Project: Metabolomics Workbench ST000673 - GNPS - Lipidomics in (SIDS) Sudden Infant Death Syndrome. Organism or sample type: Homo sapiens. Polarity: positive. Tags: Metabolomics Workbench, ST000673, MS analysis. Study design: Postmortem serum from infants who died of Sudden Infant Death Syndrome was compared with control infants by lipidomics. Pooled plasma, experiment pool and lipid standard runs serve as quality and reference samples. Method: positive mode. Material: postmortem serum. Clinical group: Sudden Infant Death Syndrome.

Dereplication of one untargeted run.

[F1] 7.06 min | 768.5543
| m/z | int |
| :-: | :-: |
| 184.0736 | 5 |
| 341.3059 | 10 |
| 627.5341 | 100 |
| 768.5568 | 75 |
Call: Composition C43H79NO8P+; not identified further. (p = 0.99).
Peak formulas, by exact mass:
184.0736 = C5H15NO4P+
341.3059 = C21H41O3+
627.5341 = C41H71O4+
768.5568 = C43H79NO8P+ precursor

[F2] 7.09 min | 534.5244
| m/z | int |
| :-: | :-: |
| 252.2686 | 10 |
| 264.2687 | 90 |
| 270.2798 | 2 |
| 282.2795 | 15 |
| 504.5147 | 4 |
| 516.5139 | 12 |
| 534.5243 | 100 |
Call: Composition C35H68NO2+; not identified further. (p = 1.00).
Peak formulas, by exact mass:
252.2686 = C17H34N+
264.2687 = C18H34N+
282.2795 = C18H36NO+
504.5147 = C34H66NO+ loss of CH2O
516.5139 = C35H66NO+ loss of H2O
534.5243 = C35H68NO2+ precursor

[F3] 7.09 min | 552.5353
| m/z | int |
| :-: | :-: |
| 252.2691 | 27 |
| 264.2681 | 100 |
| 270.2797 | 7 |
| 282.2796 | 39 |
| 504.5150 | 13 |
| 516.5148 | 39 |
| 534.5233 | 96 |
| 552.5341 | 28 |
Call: Head-group and chain ions give ceramide: Cer 18:1;O2/17:0, C35H69NO3, [M+H]+.
Peak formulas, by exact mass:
252.2691 = C17H34N+
264.2681 = C18H34N+
270.2797 = C17H36NO+
282.2796 = C18H36NO+
504.5150 = C34H66NO+ loss of CH4O2
516.5148 = C35H66NO+ loss of 2 H2O
534.5233 = C35H68NO2+ loss of H2O
552.5341 = C35H70NO3+ precursor
